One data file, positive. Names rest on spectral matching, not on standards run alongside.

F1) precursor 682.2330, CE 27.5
65.039 1
69.034 2
81.034 1
85.029 2
97.029 100 C5H5O2+
109.029 1
111.044 1
121.028 31 C7H5O2+
127.039 1
151.039 2
189.039 1
217.049 8 C12H9O4+
235.060 2
253.070 4
345.081 2
483.115 1
What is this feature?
The ion is C31H40NO16+. Class: Organooxygen compounds.

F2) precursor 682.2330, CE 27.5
65.039 1
69.034 2
81.034 1
85.029 2
97.029 100 C5H5O2+
109.029 1
111.044 1
121.028 31 C7H5O2+
127.039 1
151.039 2
189.039 1
217.049 8 C12H9O4+
235.060 2
253.070 4
345.081 2
483.115 1
What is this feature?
The ion is C31H40NO16+. Class: Organooxygen compounds.

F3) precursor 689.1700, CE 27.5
53.039 4
95.050 8 C6H7O+
105.034 100 C7H5O+
211.039 3
229.049 2
257.044 29 C14H9O5+
261.039 4 C13H9O6+
267.086 8 C13H15O6+
273.039 9 C14H9O6+
285.039 76 C15H9O6+
286.042 2
299.054 4
327.050 6 C17H11O7+
339.049 2
369.060 3
405.081 4
407.076 16 C22H15O8+
527.117 11 C26H23O12+
What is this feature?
C32H33O17+; most likely C32H32O17 as [M+H]+. No structure assigned. Class: Benzopyrans.
Structure candidates for C32H32O17 [M+H]+, most likely first: O=C(OC1C(c2c(OC3OC(CO)C(O)C(O)C3O)cc3oc4cc(O)c(O)cc4c(=O)c3c2O)OC(CO)C(O)C1O)c1ccccc1 (in silico), p=9%; O=C(OC1C(c2c(O)cc3oc4cc(OC5OC(CO)C(O)C(O)C5O)c(O)cc4c(=O)c3c2O)OC(CO)C(O)C1O)c1ccccc1 (in silico), p=5%; something else, p=86%

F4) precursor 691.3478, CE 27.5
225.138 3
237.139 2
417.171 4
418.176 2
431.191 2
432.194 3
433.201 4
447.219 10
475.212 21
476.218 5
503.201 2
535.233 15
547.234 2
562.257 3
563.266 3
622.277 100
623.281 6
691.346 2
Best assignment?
Unassigned.

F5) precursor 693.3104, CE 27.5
55.055 7 C4H7+
67.055 9 C5H7+
69.071 9 C5H9+
81.070 10 C6H9+
93.070 5 C7H9+
95.086 9 C7H11+
211.039 7 C13H7O3+
257.044 52 C14H9O5+
261.039 8 C13H9O6+
273.039 27 C14H9O6+
285.039 100 C15H9O6+
299.054 8
303.049 79 C15H11O7+
327.049 14 C17H11O7+
369.060 8 C19H13O8+
387.071 6 C19H15O9+
405.081 8 C19H17O10+
555.258 11 C31H39O9+
What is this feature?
C35H49O14+; most likely C35H48O14 as [M+H]+. No structure assigned. Class: Benzopyrans.

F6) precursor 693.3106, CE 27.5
55.055 8 C4H7+
67.055 9 C5H7+
69.071 10 C5H9+
81.070 10 C6H9+
95.086 9 C7H11+
211.039 7 C13H7O3+
229.049 6 C13H9O4+
257.044 52 C14H9O5+
261.039 8 C13H9O6+
273.039 27 C14H9O6+
285.039 100 C15H9O6+
299.054 9
303.049 78 C15H11O7+
327.049 13 C17H11O7+
369.060 7 C19H13O8+
387.071 6 C19H15O9+
405.081 8 C19H17O10+
555.258 11 C31H39O9+
What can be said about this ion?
C35H49O14+; most likely C35H48O14 as [M+H]+. No structure assigned. Class: Benzopyrans.

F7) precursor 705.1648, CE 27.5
65.039 3
121.029 100 C7H5O2+
211.038 3
257.044 24 C14H9O5+
261.039 4 C13H9O6+
273.039 15 C14H9O6+
283.081 11 C13H15O7+
285.039 76 C15H9O6+
286.043 3
299.054 4
303.050 24 C15H11O7+
327.050 8 C17H11O7+
339.050 2
369.060 6 C19H13O8+
387.070 4 C19H15O9+
405.081 9 C19H17O10+
423.069 11
543.113 11 C26H23O13+
Best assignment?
C32H33O18+; most likely C32H32O18 as [M+H]+. No structure assigned. Class: Benzopyrans.

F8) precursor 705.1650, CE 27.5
121.029 15 C7H5O2+
257.044 24 C14H9O5+
261.039 7 C13H9O6+
271.060 10 C15H11O5+
273.039 100 C14H9O6+
274.045 5
285.039 16 C15H9O6+
299.054 27
303.050 70 C15H11O7+
313.070 7
327.050 39 C17H11O7+
339.049 15 C18H11O7+
351.049 12 C19H11O7+
357.060 22 C18H13O8+
369.060 19 C19H13O8+
387.071 20 C19H15O9+
405.081 34 C19H17O10+
423.092 5 C19H19O11+
Identity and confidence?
C32H33O18+; most likely C32H32O18 as [M+H]+. No structure assigned. Class: Benzopyrans.

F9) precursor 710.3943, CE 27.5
57.034 19 C3H5O+
67.055 42 C5H7+
79.055 43 C6H7+
81.070 58 C6H9+
85.029 19 C4H5O2+
91.055 35 C7H7+
93.070 53 C7H9+
95.086 33 C7H11+
105.070 33 C8H9+
107.086 32 C8H11+
119.086 28 C9H11+
121.101 29 C9H13+
133.101 25 C10H13+
135.117 22 C10H15+
147.117 19 C11H15+
259.205 22 C18H27O+
277.216 24 C18H29O2+
351.252 100 C21H35O4+
Best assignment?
C33H60NO15+; most likely C33H56O15 as [M+NH4]+. No structure assigned.

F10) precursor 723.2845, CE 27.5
67.055 8 C5H7+
79.055 8 C6H7+
81.070 10 C6H9+
93.070 8 C7H9+
95.086 10 C7H11+
247.169 10 C16H23O2+
257.044 50 C14H9O5+
261.039 8 C13H9O6+
265.179 8 C16H25O3+
273.039 27 C14H9O6+
285.039 100 C15H9O6+
299.054 9
303.050 77 C15H11O7+
327.050 13 C17H11O7+
369.060 9 C19H13O8+
387.071 7 C19H15O9+
405.081 9 C19H17O10+
585.233 9 C31H37O11+
Annotation?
Tentative composition C35H47O16+.

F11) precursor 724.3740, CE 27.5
55.055 8 C4H7+
67.055 29 C5H7+
69.071 9 C5H9+
79.055 17 C6H7+
81.070 35 C6H9+
91.055 27 C7H7+
93.070 21 C7H9+
95.086 11 C7H11+
105.070 23 C8H9+
107.086 22 C8H11+
109.101 31 C8H13+
133.101 43 C10H13+
151.112 22 C10H15O+
253.143 77 C14H21O4+
271.154 11 C14H23O5+
273.184 12
291.195 14
365.232 100 C21H33O5+
Annotation?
C33H58NO16+; most likely C33H54O16 as [M+NH4]+. No structure assigned.

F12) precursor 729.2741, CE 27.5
65.039 12 C5H5+
111.044 19 C6H7O2+
125.060 16 C7H9O2+
137.060 11 C8H9O2+
153.054 72 C8H9O3+
167.070 51 C9H11O3+
175.075 11 C11H11O2+
187.075 12 C12H11O2+
219.080 11 C16H11O+
251.106 13 C17H15O2+
264.078 11 C17H12O3+•
265.086 13 C17H13O3+
276.078 11 C18H12O3+•
307.096 36 C19H15O4+
319.096 11 C20H15O4+
339.122 100 C20H19O5+
341.138 12 C20H21O5+
351.122 38 C21H19O5+
Which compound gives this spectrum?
The ion is C37H45O15+.

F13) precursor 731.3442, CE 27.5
67.055 1 C5H7+
79.055 1 C6H7+
81.070 1 C6H9+
91.055 1 C7H7+
93.070 1 C7H9+
185.042 1 C6H10NaO5+
201.037 1 C6H10NaO6+
203.052 2 C6H12NaO6+
259.079 2 C9H16NaO7+
347.095 2 C12H20NaO10+
365.105 3
407.240 2
421.132 2 C15H26NaO12+
457.202 2
471.221 3 C21H36NaO10+
493.153 1 C18H30NaO14+
569.292 16 C27H46NaO11+
731.345 100 precursor
Which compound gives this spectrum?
C33H56NaO16+; most likely C33H56O16 as [M+Na]+. No structure assigned.

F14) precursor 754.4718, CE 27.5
67.055 73 C5H7+
79.055 94 C6H7+
81.070 69 C6H9+
91.055 94 C7H7+
93.070 100 C7H9+
95.086 43 C7H11+
105.070 87 C8H9+
107.086 39 C8H11+
119.086 61 C9H11+
133.101 47 C10H13+
147.117 69 C11H15+
161.132 38 C12H17+
171.117 38 C13H15+
241.195 38 C18H25+
259.206 79 C18H27O+
281.174 80 C16H25O4+
333.242 66 C21H33O3+
539.372 84
What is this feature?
C40H68NO12+ fits the precursor and fragments; [M+NH4]+ of C40H64O12. Structure not assigned.

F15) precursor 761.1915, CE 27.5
145.028 7 C9H5O2+
177.054 19 C10H9O3+
257.044 20 C14H9O5+
261.039 6 C13H9O6+
271.060 8 C15H11O5+
273.039 100 C14H9O6+
274.045 5
285.039 12 C15H9O6+
299.054 26
303.050 65 C15H11O7+
313.070 7
327.049 36 C17H11O7+
339.050 14 C18H11O7+
351.049 11 C19H11O7+
357.060 24 C18H13O8+
369.060 19 C19H13O8+
387.071 21 C19H15O9+
405.081 37 C19H17O10+
Identity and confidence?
C35H37O19+; most likely C35H36O19 as [M+H]+. No structure assigned. Class: Benzopyrans.
Structure candidates for C35H36O19 [M+H]+, most likely first: COc1cc(C=CC(=O)OCC2OC(Oc3cc4oc5cc(O)c(C6OC(CO)C(O)C(O)C6O)c(O)c5c(=O)c4cc3O)C(O)C(O)C2O)ccc1O (in silico), p=13%; COc1cc(C=CC(=O)OCC2OC(Oc3cc4oc5cc(O)c(O)cc5c(=O)c4c(O)c3C3OC(CO)C(O)C(O)C3O)C(O)C(O)C2O)ccc1O (in silico), p=4%; COc1cc(C=CC(=O)OC2C(O)C(CO)OC(Oc3cc4c(=O)c5c(O)c(C6OC(CO)C(O)C(O)C6O)c(O)cc5oc4cc3O)C2O)ccc1O (in silico), p=3%; COc1cc(C=CC(=O)OCC2OC(OC3C(c4c(O)cc5oc6cc(O)c(O)cc6c(=O)c5c4O)OC(CO)C(O)C3O)C(O)C(O)C2O)ccc1O (in silico), p=3%; something else, p=77%

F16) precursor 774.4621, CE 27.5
67.055 60 C5H7+
79.055 47 C6H7+
81.034 49 C5H5O+
81.070 100 C6H9+
91.055 52 C7H7+
93.070 45 C7H9+
95.050 34 C6H7O+
95.086 31 C7H11+
105.070 45 C8H9+
119.086 33 C9H11+
193.122 34 C12H17O2+
211.133 37 C12H19O3+
267.159 30 C15H23O4+
275.201 51 C18H27O2+
285.169 72 C15H25O5+
541.351 35
559.362 63
577.373 44 C33H53O8+
Best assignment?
C39H68NO14+; most likely C39H64O14 as [M+NH4]+. No structure assigned.

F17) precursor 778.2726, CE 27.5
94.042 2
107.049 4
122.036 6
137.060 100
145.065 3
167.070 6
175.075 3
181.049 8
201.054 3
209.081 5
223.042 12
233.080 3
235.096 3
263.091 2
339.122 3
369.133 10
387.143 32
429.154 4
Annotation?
Not annotated.

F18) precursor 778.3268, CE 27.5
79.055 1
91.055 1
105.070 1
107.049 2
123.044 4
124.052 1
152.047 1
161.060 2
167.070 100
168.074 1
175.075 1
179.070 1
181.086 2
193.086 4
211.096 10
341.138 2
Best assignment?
Unknown.

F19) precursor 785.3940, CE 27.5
61.029 28 C2H5O2+
67.055 29 C5H7+
79.055 23 C6H7+
81.070 24 C6H9+
85.029 25 C4H5O2+
91.055 32 C7H7+
93.070 22 C7H9+
97.029 17 C5H5O2+
105.070 24 C8H9+
117.070 18 C9H9+
129.070 24 C10H9+
131.085 29 C10H11+
143.085 18 C11H11+
155.085 19 C12H11+
351.231 32
369.242 24 C24H33O3+
443.279 100 C27H39O5+
461.289 60 C27H41O6+
Identity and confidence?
The ion is C39H61O16+.

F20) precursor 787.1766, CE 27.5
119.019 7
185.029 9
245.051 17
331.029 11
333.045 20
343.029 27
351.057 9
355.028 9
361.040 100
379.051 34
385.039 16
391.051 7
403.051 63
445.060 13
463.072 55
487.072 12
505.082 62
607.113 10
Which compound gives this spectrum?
Unknown.

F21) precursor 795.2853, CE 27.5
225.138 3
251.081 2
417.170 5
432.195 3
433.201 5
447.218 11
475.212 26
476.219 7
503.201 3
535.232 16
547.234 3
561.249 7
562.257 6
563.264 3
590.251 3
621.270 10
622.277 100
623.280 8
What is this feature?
No confident match or formula.

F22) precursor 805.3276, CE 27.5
166.086 14 C9H12NO2+
172.039 24
190.050 19 C10H8NO3+
204.065 44 C11H10NO3+
227.118 13 C14H15N2O+
269.128 16 C16H17N2O2+
271.107 11
287.139 14 C16H19N2O3+
325.118 20
357.144 19 C19H21N2O5+
398.149 21 C24H20N3O3+
399.157 29 C24H21N3O3+•
416.160 19 C21H24N2O7+•
458.170 29 C26H24N3O5+
490.196 11 C24H30N2O9+•
611.249 100
643.276 14
773.301 21
Annotation?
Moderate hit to Ep-PxB-5, C=CC1=C(C)C(=Cc2[nH]c(C3c4[nH]c(Cc5[nH]c(C=O)c(C)c5CCOC5OC(CO)C(O)C(O)C5O)c(C)c4C(=O)C3C(=O)OC)c(CCC(=O)O)c2C)NC1=O; C41H48N4O13 as [M+H]+. The formula is firmer than the structure.

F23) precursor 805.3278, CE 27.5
136.076 11 C8H10NO+
138.091 11 C8H12NO+
166.086 17 C9H12NO2+
172.039 25
190.049 21 C10H8NO3+
204.065 42 C11H10NO3+
227.117 16 C14H15N2O+
269.128 17 C16H17N2O2+
287.139 14 C16H19N2O3+
325.118 21
357.144 18 C19H21N2O5+
398.149 20 C24H20N3O3+
399.157 29 C24H21N3O3+•
416.159 18 C21H24N2O7+•
446.171 13 C25H24N3O5+
458.170 34 C26H24N3O5+
611.249 100
773.300 17
What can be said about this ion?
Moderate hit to Ep-PxB-5, C=CC1=C(C)C(=Cc2[nH]c(C3c4[nH]c(Cc5[nH]c(C=O)c(C)c5CCOC5OC(CO)C(O)C(O)C5O)c(C)c4C(=O)C3C(=O)OC)c(CCC(=O)O)c2C)NC1=O; C41H48N4O13 as [M+H]+. The formula is firmer than the structure.

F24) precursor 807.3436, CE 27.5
136.076 26 C8H10NO+
152.070 25 C8H10NO2+
166.086 36 C9H12NO2+
172.039 24 C10H6NO2+
204.065 33 C11H10NO3+
267.112 19 C16H15N2O2+
279.112 29 C17H15N2O2+
285.123 33 C16H17N2O3+
297.123 43 C17H17N2O3+
309.123 17 C18H17N2O3+
325.118 21 C18H17N2O4+
337.118 45 C19H17N2O4+
448.186 25 C25H26N3O5+
490.196 32 C27H28N3O6+
522.223 18 C28H32N3O7+
613.265 100
652.248 17
775.316 22
Best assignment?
C41H51N4O13+; most likely C41H50N4O13 as [M+H]+. No structure assigned. Class: Tetrapyrroles and derivatives.
Structure candidates for C41H50N4O13 [M+H]+, most likely first: C=CC1=C(C)C(Cc2[nH]c(C3c4[nH]c(Cc5[nH]c(C=O)c(C)c5CCOC5OC(CO)C(O)C(O)C5O)c(C)c4C(=O)C3C(=O)OC)c(CCC(=O)O)c2C)NC1=O, p=47%; something else, p=53%

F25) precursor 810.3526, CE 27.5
78.047 1
79.055 1
105.070 3
107.049 1
123.044 3
124.052 1
133.065 3
152.046 1
161.059 5 C10H9O2+
167.070 100 C9H11O3+
168.073 1
181.086 5 C10H13O3+
193.086 10 C11H13O3+
211.096 13 C11H15O4+
223.096 2
What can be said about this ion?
C39H56NO17+; most likely C39H52O17 as [M+NH4]+. No structure assigned. Class: Lignan glycosides.

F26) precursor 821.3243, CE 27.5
136.076 8 C8H10NO+
138.091 6 C8H12NO+
166.086 12 C9H12NO2+
172.039 36 C10H6NO2+
190.049 7 C10H8NO3+
198.091 22 C13H12NO+
204.065 54 C11H10NO3+
215.118 19 C13H15N2O+
226.086 6 C14H12NO2+
243.113 100 C14H15N2O2+
255.112 9 C15H15N2O2+
285.123 88 C16H17N2O3+
301.118 8 C16H17N2O4+
303.134 100 C16H19N2O4+
325.117 8
357.144 11 C19H21N2O5+
627.244 15
641.260 10
Best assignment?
C41H49N4O14+; most likely C41H48N4O14 as [M+H]+. No structure assigned. Class: Tetrapyrroles and derivatives.

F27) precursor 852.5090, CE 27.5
67.055 58 C5H7+
69.071 32 C5H9+
79.055 39 C6H7+
81.070 58 C6H9+
91.055 50 C7H7+
93.070 38 C7H9+
95.050 19 C6H7O+
95.086 24 C7H11+
105.070 42 C8H9+
107.086 31 C8H11+
109.101 38 C8H13+
133.101 44 C10H13+
151.111 20 C10H15O+
253.143 78 C14H21O4+
273.184 32 C18H25O2+
291.195 100 C18H27O3+
365.232 44 C21H33O5+
655.421 23 C39H59O8+
What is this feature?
C45H74NO14+; most likely C45H70O14 as [M+NH4]+. No structure assigned.

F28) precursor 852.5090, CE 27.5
67.055 19 C5H7+
69.034 7 C4H5O+
69.071 21 C5H9+
79.055 17 C6H7+
81.070 15 C6H9+
91.055 14 C7H7+
93.070 13 C7H9+
97.029 7 C5H5O2+
97.102 9 C7H13+
105.070 10 C8H9+
107.086 10 C8H11+
119.086 10 C9H11+
125.096 8 C8H13O+
223.133 15 C13H19O3+
273.185 15 C18H25O2+
291.195 100 C18H27O3+
365.232 45 C21H33O5+
655.420 43 C39H59O8+
Identity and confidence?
C45H74NO14+; most likely C45H70O14 as [M+NH4]+. No structure assigned.

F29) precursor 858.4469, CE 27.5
67.055 16 C5H7+
69.034 22 C4H5O+
71.050 8 C4H7O+
81.070 7 C6H9+
85.029 45 C4H5O2+
85.065 8 C5H9O+
95.050 31 C6H7O+
97.029 15 C5H5O2+
97.065 8 C6H9O+
113.060 100 C6H9O2+
127.039 13 C6H7O3+
145.049 20 C6H9O4+
145.086 16 C7H13O3+
163.060 6 C6H11O5+
337.216 7 C23H29O2+
355.227 16 C23H31O3+
373.237 66 C23H33O4+
517.316 10
Which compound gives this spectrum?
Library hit: COC1CC(OC2CCC3(C)C(CCC45CCC(C6=CC(=O)OC6)C(C)(CCC43)C5=O)C2)OC(C)C1OC1OC(COC2OC(CO)C(O)C(O)C2O)C(O)C(O)C1O; C42H64O17; [M+NH4]+. A positional isomer or stereoisomer could give the same spectrum. Class: Organic oxygen compounds > Organooxygen compounds.

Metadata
Species named by the depositors: Bombax ceiba
Acquired on: Q Exactive
Title: Reference metabolome of Bombax ceiba, several tissues, redundant spectra removed
